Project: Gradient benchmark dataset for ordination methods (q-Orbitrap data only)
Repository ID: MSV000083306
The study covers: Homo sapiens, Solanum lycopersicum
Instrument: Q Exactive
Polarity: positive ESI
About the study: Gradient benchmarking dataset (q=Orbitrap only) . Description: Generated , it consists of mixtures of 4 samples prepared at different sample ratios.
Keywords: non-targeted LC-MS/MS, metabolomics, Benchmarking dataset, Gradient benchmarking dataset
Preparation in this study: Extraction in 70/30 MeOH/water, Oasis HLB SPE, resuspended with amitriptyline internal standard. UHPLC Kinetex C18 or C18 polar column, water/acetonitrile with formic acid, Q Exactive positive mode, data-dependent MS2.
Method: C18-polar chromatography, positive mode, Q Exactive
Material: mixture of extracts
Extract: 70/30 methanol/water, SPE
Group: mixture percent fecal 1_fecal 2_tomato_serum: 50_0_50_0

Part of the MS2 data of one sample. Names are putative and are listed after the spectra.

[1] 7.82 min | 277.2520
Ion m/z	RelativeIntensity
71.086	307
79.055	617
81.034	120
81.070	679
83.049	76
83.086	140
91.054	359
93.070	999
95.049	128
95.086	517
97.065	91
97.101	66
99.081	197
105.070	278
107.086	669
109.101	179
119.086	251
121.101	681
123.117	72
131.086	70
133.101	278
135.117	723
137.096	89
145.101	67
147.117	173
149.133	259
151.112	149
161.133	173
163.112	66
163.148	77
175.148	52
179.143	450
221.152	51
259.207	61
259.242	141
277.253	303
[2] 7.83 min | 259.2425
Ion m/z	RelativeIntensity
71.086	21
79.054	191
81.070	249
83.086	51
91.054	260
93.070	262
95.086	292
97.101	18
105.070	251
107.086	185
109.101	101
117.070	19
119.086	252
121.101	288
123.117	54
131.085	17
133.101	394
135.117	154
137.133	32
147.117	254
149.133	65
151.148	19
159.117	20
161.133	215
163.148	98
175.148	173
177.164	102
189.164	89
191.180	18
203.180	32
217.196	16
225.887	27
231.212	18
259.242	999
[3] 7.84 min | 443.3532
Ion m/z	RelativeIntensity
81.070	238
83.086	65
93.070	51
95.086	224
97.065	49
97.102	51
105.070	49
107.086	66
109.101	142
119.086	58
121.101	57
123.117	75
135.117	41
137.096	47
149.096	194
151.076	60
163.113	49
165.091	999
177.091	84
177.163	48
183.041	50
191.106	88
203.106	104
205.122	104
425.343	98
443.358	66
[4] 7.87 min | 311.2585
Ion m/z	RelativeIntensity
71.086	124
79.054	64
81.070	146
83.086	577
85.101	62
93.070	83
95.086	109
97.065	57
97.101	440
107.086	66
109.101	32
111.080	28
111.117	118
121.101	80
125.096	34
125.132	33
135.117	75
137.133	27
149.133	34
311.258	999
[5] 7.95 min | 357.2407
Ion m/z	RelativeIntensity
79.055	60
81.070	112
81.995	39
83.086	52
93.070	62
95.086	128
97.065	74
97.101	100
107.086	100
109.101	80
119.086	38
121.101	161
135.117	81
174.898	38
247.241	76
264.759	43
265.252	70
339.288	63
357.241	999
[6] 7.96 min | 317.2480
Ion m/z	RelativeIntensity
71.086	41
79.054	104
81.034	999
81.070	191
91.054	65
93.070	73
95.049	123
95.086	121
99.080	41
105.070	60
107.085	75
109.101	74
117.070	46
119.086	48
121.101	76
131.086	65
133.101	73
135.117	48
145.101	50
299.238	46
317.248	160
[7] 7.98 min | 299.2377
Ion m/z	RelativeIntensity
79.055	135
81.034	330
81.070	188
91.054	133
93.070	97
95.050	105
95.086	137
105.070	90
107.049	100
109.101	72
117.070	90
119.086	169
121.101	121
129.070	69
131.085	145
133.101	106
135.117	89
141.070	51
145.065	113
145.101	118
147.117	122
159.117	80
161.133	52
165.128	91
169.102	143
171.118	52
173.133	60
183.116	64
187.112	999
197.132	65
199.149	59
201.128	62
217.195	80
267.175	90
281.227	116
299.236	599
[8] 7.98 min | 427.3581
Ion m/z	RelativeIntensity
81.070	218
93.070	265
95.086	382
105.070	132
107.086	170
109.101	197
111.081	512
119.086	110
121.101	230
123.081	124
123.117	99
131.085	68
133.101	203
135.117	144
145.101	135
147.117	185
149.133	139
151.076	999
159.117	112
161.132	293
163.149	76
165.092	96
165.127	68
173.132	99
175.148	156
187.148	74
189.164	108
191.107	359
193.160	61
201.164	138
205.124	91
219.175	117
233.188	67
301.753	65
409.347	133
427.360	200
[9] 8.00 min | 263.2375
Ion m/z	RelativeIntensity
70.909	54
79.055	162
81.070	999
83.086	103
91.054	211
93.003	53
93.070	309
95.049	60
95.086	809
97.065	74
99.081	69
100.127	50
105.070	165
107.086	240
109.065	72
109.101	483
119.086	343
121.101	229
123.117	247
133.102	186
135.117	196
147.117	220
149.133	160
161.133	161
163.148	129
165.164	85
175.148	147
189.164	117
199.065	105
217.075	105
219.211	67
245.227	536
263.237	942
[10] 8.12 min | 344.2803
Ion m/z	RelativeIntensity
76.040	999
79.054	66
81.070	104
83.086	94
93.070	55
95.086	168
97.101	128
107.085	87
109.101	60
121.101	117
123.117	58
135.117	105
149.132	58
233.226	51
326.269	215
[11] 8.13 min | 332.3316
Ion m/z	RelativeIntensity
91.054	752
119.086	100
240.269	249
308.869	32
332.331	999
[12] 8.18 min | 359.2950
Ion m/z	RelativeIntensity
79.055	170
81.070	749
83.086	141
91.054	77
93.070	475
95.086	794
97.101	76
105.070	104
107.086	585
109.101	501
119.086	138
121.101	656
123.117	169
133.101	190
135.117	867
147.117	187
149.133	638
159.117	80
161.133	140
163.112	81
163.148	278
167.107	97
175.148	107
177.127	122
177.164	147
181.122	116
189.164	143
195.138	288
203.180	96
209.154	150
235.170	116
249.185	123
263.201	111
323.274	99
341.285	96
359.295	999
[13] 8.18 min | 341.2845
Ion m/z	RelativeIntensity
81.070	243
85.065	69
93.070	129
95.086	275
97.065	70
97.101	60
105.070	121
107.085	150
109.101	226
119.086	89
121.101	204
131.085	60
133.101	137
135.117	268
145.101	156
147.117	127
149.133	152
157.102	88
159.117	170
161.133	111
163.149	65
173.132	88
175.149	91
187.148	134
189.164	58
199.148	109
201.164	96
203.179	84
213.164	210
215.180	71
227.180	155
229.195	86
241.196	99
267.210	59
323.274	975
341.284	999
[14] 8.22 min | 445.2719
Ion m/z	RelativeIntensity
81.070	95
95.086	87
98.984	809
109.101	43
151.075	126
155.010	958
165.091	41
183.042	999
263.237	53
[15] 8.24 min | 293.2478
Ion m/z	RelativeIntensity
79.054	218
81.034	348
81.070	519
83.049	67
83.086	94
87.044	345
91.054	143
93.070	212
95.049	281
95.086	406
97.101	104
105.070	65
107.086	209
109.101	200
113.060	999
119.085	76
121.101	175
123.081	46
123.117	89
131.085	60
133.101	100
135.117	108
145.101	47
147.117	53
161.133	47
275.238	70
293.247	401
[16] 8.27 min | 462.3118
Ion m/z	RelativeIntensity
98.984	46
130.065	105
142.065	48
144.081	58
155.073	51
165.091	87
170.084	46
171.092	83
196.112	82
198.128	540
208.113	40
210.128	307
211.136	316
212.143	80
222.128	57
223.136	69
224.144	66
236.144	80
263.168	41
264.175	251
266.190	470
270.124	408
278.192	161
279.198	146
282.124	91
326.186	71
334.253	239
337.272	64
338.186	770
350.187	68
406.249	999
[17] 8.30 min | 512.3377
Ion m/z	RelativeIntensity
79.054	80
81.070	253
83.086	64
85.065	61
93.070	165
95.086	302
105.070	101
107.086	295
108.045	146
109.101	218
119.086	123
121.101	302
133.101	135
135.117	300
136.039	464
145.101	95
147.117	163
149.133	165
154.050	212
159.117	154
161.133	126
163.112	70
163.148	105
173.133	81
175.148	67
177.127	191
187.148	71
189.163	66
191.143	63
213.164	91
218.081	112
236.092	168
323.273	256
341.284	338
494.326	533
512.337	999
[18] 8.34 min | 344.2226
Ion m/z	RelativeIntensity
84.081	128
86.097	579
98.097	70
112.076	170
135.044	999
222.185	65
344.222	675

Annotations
1 (277.2520): Composition C19H33O+; not identified further.
Peak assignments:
- 71.086: C5H11+
- 79.055: C6H7+
- 81.034: C5H5O+
- 81.070: C6H9+
- 83.049: C5H7O+
- 83.086: C6H11+
- 91.054: C7H7+
- 93.070: C7H9+
- 95.049: C6H7O+
- 95.086: C7H11+
- 97.065: C6H9O+
- 97.101: C7H13+
- 99.081: C6H11O+
- 105.070: C8H9+
- 107.086: C8H11+
- 109.101: C8H13+
- 119.086: C9H11+
- 123.117: C9H15+
- 131.086: C10H11+
- 133.101: C10H13+
- 135.117: C10H15+
- 137.096: C9H13O+
- 145.101: C11H13+
- 147.117: C11H15+
- 149.133: C11H17+
- 151.112: C10H15O+
- 161.133: C12H17+
- 163.112: C11H15O+
- 163.148: C12H19+
- 175.148: C13H19+
- 179.143: C12H19O+ (loss of C7H14)
- 259.242: C19H31+ (loss of H2O)
- 277.253: C19H33O+ precursor
2 (259.2425): Composition C19H31+; not identified further.
Peak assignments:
- 71.086: C5H11+
- 79.054: C6H7+
- 81.070: C6H9+
- 83.086: C6H11+
- 91.054: C7H7+
- 93.070: C7H9+
- 95.086: C7H11+
- 97.101: C7H13+
- 105.070: C8H9+
- 107.086: C8H11+
- 109.101: C8H13+
- 117.070: C9H9+
- 119.086: C9H11+
- 123.117: C9H15+
- 131.085: C10H11+
- 133.101: C10H13+
- 135.117: C10H15+
- 137.133: C10H17+
- 147.117: C11H15+
- 149.133: C11H17+
- 151.148: C11H19+
- 159.117: C12H15+
- 161.133: C12H17+ (loss of C7H14)
- 163.148: C12H19+ (loss of C7H12)
- 175.148: C13H19+ (loss of C6H12)
- 177.164: C13H21+ (loss of C6H10)
- 189.164: C14H21+ (loss of C5H10)
- 191.180: C14H23+ (loss of C5H8)
- 203.180: C15H23+ (loss of C4H8)
- 217.196: C16H25+ (loss of C3H6)
- 231.212: C17H27+ (loss of C2H4)
- 259.242: C19H31+ precursor
3 (443.3532): Composition C29H47O3+; not identified further.
Peak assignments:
- 81.070: C6H9+
- 83.086: C6H11+
- 93.070: C7H9+
- 95.086: C7H11+
- 97.065: C6H9O+
- 97.102: C7H13+
- 105.070: C8H9+
- 107.086: C8H11+
- 109.101: C8H13+
- 119.086: C9H11+
- 123.117: C9H15+
- 135.117: C10H15+
- 137.096: C9H13O+
- 149.096: C10H13O+
- 151.076: C9H11O2+
- 163.113: C11H15O+
- 165.091: C10H13O2+
- 177.091: C11H13O2+
- 191.106: C12H15O2+
- 203.106: C13H15O2+
- 205.122: C13H17O2+
- 425.343: C29H45O2+ (loss of H2O)
4 (311.2585): Composition C19H35O3+; not identified further. Class: Glycerolipids. Confidence 1.00.
Peak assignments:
- 71.086: C5H11+
- 79.054: C6H7+
- 81.070: C6H9+
- 83.086: C6H11+
- 85.101: C6H13+
- 93.070: C7H9+
- 95.086: C7H11+
- 97.065: C6H9O+
- 97.101: C7H13+
- 107.086: C8H11+
- 109.101: C8H13+
- 111.080: C7H11O+
- 111.117: C8H15+
- 125.096: C8H13O+
- 125.132: C9H17+
- 135.117: C10H15+
- 137.133: C10H17+
- 149.133: C11H17+
- 311.258: C19H35O3+ precursor
5 (357.2407): Composition C21H34NaO3+; not identified further. This ion alone may not settle the call.
Peak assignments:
- 79.055: C6H7+
- 81.070: C6H9+
- 83.086: C6H11+
- 93.070: C7H9+
- 95.086: C7H11+
- 97.065: C6H9O+
- 97.101: C7H13+
- 107.086: C8H11+
- 109.101: C8H13+
- 119.086: C9H11+
- 135.117: C10H15+
- 247.241: C18H31+
- 265.252: C18H33O+ (loss of C3HNaO2)
- 357.241: C21H34NaO3+ precursor
6 (317.2480): Composition C21H33O2+; not identified further.
Peak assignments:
- 71.086: C5H11+
- 79.054: C6H7+
- 81.034: C5H5O+
- 81.070: C6H9+
- 91.054: C7H7+
- 93.070: C7H9+
- 95.049: C6H7O+
- 95.086: C7H11+
- 99.080: C6H11O+
- 105.070: C8H9+
- 107.085: C8H11+
- 109.101: C8H13+
- 117.070: C9H9+
- 119.086: C9H11+
- 131.086: C10H11+
- 133.101: C10H13+
- 135.117: C10H15+
- 145.101: C11H13+
- 299.238: C21H31O+ (loss of H2O)
- 317.248: C21H33O2+ precursor
7 (299.2377): Composition C21H31O+; not identified further. Confidence 0.97.
Peak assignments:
- 79.055: C6H7+
- 81.034: C5H5O+
- 81.070: C6H9+
- 91.054: C7H7+
- 93.070: C7H9+
- 95.050: C6H7O+
- 95.086: C7H11+
- 105.070: C8H9+
- 107.049: C7H7O+
- 109.101: C8H13+
- 117.070: C9H9+
- 119.086: C9H11+
- 129.070: C10H9+
- 131.085: C10H11+
- 133.101: C10H13+
- 135.117: C10H15+
- 141.070: C11H9+
- 145.065: C10H9O+
- 145.101: C11H13+
- 147.117: C11H15+
- 159.117: C12H15+
- 161.133: C12H17+
- 165.128: C11H17O+
- 169.102: C13H13+
- 173.133: C13H17+
- 187.112: C13H15O+
- 197.132: C15H17+
- 199.149: C15H19+
- 201.128: C14H17O+ (loss of C7H14)
- 217.195: C16H25+ (loss of C5H6O)
- 281.227: C21H29+ (loss of H2O)
- 299.236: C21H31O+ precursor
8 (427.3581): Composition C29H47O2+; not identified further.
Peak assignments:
- 81.070: C6H9+
- 93.070: C7H9+
- 95.086: C7H11+
- 105.070: C8H9+
- 107.086: C8H11+
- 109.101: C8H13+
- 111.081: C7H11O+
- 119.086: C9H11+
- 123.081: C8H11O+
- 123.117: C9H15+
- 131.085: C10H11+
- 133.101: C10H13+
- 135.117: C10H15+
- 145.101: C11H13+
- 147.117: C11H15+
- 149.133: C11H17+
- 151.076: C9H11O2+
- 159.117: C12H15+
- 161.132: C12H17+
- 163.149: C12H19+
- 165.092: C10H13O2+
- 165.127: C11H17O+
- 173.132: C13H17+
- 175.148: C13H19+
- 187.148: C14H19+
- 189.164: C14H21+
- 191.107: C12H15O2+
- 201.164: C15H21+
- 219.175: C15H23O+
- 409.347: C29H45O+ (loss of H2O)
- 427.360: C29H47O2+ precursor
9 (263.2375): FA 18:2, C18H32O2, [M+H-H2O]+ (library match). Double-bond position and branching are not determined.
Peak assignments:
- 79.055: C6H7+
- 81.070: C6H9+
- 83.086: C6H11+
- 91.054: C7H7+
- 93.070: C7H9+
- 95.086: C7H11+
- 97.065: C6H9O+
- 99.081: C6H11O+
- 105.070: C8H9+
- 107.086: C8H11+
- 109.101: C8H13+
- 119.086: C9H11+
- 123.117: C9H15+
- 133.102: C10H13+
- 135.117: C10H15+
- 147.117: C11H15+
- 149.133: C11H17+
- 161.133: C12H17+
- 163.148: C12H19+
- 165.164: C12H21+ (loss of C6H10O)
- 175.148: C13H19+ (loss of C5H12O)
- 189.164: C14H21+ (loss of C4H10O)
- 219.211: C16H27+ (loss of C2H4O)
- 245.227: C18H29+ (loss of H2O)
- 263.237: C18H31O+ precursor
10 (344.2803): Composition C19H38NO4+; not identified further. Confidence 1.00.
Peak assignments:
- 76.040: C2H6NO2+
- 79.054: C6H7+
- 81.070: C6H9+
- 83.086: C6H11+
- 93.070: C7H9+
- 95.086: C7H11+
- 97.101: C7H13+
- 107.085: C8H11+
- 109.101: C8H13+
- 123.117: C9H15+
- 135.117: C10H15+
- 149.132: C11H17+
- 233.226: C17H29+
- 326.269: C19H36NO3+ (loss of H2O)
11 (332.3316): Benzyl-dimethyl-tetradecylammonium, CCCCCCCCCCCCCC[N+](C)(C)Cc1ccccc1 or a close isomer (C23H42N, [M]+). Confidence 0.97.
Structure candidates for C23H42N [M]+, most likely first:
- Benzyl-dimethyl-tetradecylammonium, CCCCCCCCCCCCCC[N+](C)(C)Cc1ccccc1: 0.97
- none of these: 0.03
Peak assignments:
- 91.054: C7H7+
- 119.086: C9H11+
- 240.269: C16H34N+ (loss of C7H8)
- 332.331: C23H42N+ precursor
12 (359.2950): Level 2: Lithocholic acid | C24H40O3 | [M+H-H2O]+ | C1(O)CCC2(C)C(CCC3C2CCC2(C)C(C(C)CCC(=O)O)CCC32)C1.
Peak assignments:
- 79.055: C6H7+
- 81.070: C6H9+
- 83.086: C6H11+
- 93.070: C7H9+
- 95.086: C7H11+
- 97.101: C7H13+
- 105.070: C8H9+
- 107.086: C8H11+
- 109.101: C8H13+
- 119.086: C9H11+
- 123.117: C9H15+
- 133.101: C10H13+
- 135.117: C10H15+
- 147.117: C11H15+
- 149.133: C11H17+
- 159.117: C12H15+
- 161.133: C12H17+
- 163.112: C11H15O+
- 163.148: C12H19+
- 167.107: C10H15O2+
- 175.148: C13H19+
- 177.127: C12H17O+
- 177.164: C13H21+
- 181.122: C11H17O2+
- 189.164: C14H21+
- 195.138: C12H19O2+
- 203.180: C15H23+
- 209.154: C13H21O2+
- 235.170: C15H23O2+
- 249.185: C16H25O2+
- 263.201: C17H27O2+ (loss of C7H12)
- 341.285: C24H37O+ (loss of H2O)
- 359.295: C24H39O2+ precursor
13 (341.2845): Composition C24H37O+; not identified further. Class: Steroids and steroid derivatives. Confidence 1.00.
Structure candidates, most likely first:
- CC(CCC=O)C1CCC2C3CCC4CC(O)CCC4(C)C3=CCC12C as [M+H-H2O]+: 0.04
- CC(=O)CCCC1CCC2C3CC=C4CC(O)CCC4(C)C3CCC12C as [M+H-H2O]+: 0.03
- Lithocholic acid, CC(CCC(=O)O)C1CCC2C3CCC4CC(O)CCC4(C)C3CCC12C as [M+H-2H2O]+: 0.03
- none of these: 0.90
Peak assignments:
- 81.070: C6H9+
- 85.065: C5H9O+
- 93.070: C7H9+
- 95.086: C7H11+
- 97.065: C6H9O+
- 97.101: C7H13+
- 105.070: C8H9+
- 107.085: C8H11+
- 109.101: C8H13+
- 119.086: C9H11+
- 131.085: C10H11+
- 133.101: C10H13+
- 135.117: C10H15+
- 145.101: C11H13+
- 147.117: C11H15+
- 149.133: C11H17+
- 157.102: C12H13+
- 159.117: C12H15+
- 161.133: C12H17+
- 163.149: C12H19+
- 173.132: C13H17+
- 175.149: C13H19+
- 187.148: C14H19+
- 189.164: C14H21+
- 199.148: C15H19+
- 201.164: C15H21+
- 203.179: C15H23+
- 213.164: C16H21+
- 215.180: C16H23+
- 227.180: C17H23+
- 229.195: C17H25+
- 241.196: C18H25+
- 267.210: C20H27+ (loss of C4H10O)
- 323.274: C24H35+ (loss of H2O)
- 341.284: C24H37O+ precursor
14 (445.2719): Composition C23H42O6P+; not identified further. This ion alone may not settle the call. Confidence 0.92.
Peak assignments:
- 81.070: C6H9+
- 95.086: C7H11+
- 98.984: H4O4P+
- 109.101: C8H13+
- 151.075: C9H11O2+
- 155.010: C3H8O5P+
- 165.091: C10H13O2+
- 183.042: C5H12O5P+
- 263.237: C18H31O+
15 (293.2478): Composition C19H33O2+; not identified further.
Structure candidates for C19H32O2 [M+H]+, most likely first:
- 1-hydroxynonadeca-2,5,10-trien-4-one, CCCCCCCCC=CCCCC=CC(=O)C=CCO: 0.08
- none of these: 0.92
Peak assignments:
- 79.054: C6H7+
- 81.034: C5H5O+
- 81.070: C6H9+
- 83.049: C5H7O+
- 83.086: C6H11+
- 87.044: C4H7O2+
- 91.054: C7H7+
- 93.070: C7H9+
- 95.049: C6H7O+
- 95.086: C7H11+
- 97.101: C7H13+
- 105.070: C8H9+
- 107.086: C8H11+
- 109.101: C8H13+
- 113.060: C6H9O2+
- 119.085: C9H11+
- 123.081: C8H11O+
- 123.117: C9H15+
- 131.085: C10H11+
- 133.101: C10H13+
- 135.117: C10H15+
- 145.101: C11H13+
- 147.117: C11H15+
- 161.133: C12H17+
- 275.238: C19H31O+ (loss of H2O)
- 293.247: C19H33O2+ precursor
16 (462.3118): C29H39N3O2, seen as [M+H]+. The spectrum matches echinulin, C=CC(C)(C)c1[nH]c2c(CC=C(C)C)cc(CC=C(C)C)cc2c1CC1NC(=O)C(C)NC1=O (MSI level 2).
Peak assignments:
- 130.065: C9H8N+ indolylmethyl (quinolinium)
- 142.065: C10H8N+
- 171.092: C11H11N2+
- 196.112: C14H14N+
- 198.128: C14H16N+
- 208.113: C15H14N+
- 210.128: C15H16N+
- 211.136: C15H17N+•
- 212.143: C15H18N+
- 222.128: C16H16N+
- 224.144: C16H18N+
- 236.144: C17H18N+
- 264.175: C19H22N+
- 266.190: C19H24N+
- 270.124: C15H16N3O2+
- 279.198: C20H25N+•
- 282.124: C16H16N3O2+
- 326.186: C19H24N3O2+
- 334.253: C24H32N+
- 338.186: C20H24N3O2+
- 350.187: C21H24N3O2+
- 406.249: C25H32N3O2+ (loss of C4H8)
17 (512.3377): Composition C31H46NO5+; not identified further.
Peak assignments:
- 79.054: C6H7+
- 81.070: C6H9+
- 83.086: C6H11+
- 85.065: C5H9O+
- 93.070: C7H9+
- 95.086: C7H11+
- 105.070: C8H9+
- 107.086: C8H11+
- 108.045: C6H6NO+
- 109.101: C8H13+
- 119.086: C9H11+
- 133.101: C10H13+
- 135.117: C10H15+
- 136.039: C7H6NO2+
- 145.101: C11H13+
- 147.117: C11H15+
- 149.133: C11H17+
- 154.050: C7H8NO3+
- 159.117: C12H15+
- 161.133: C12H17+
- 163.112: C11H15O+
- 163.148: C12H19+
- 173.133: C13H17+
- 175.148: C13H19+
- 177.127: C12H17O+
- 187.148: C14H19+
- 189.163: C14H21+
- 191.143: C13H19O+
- 213.164: C16H21+
- 218.081: C12H12NO3+
- 236.092: C12H14NO4+
- 323.273: C24H35+
- 341.284: C24H37O+
- 494.326: C31H44NO4+ (loss of H2O)
- 512.337: C31H46NO5+ precursor
18 (344.2226): C21H30NO3+; most likely C21H29NO3 as [M+H]+. No structure assigned.
Structure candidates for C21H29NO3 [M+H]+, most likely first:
- Piperolein B, O=C(CCCCCCC=Cc1ccc2c(c1)OCO2)N1CCCCC1: 0.30
- none of these: 0.70
Peak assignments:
- 84.081: C5H10N+
- 86.097: C5H12N+
- 98.097: C6H12N+
- 112.076: C6H10NO+
- 135.044: C8H7O2+
- 222.185: C14H24NO+
- 344.222: C21H30NO3+ precursor
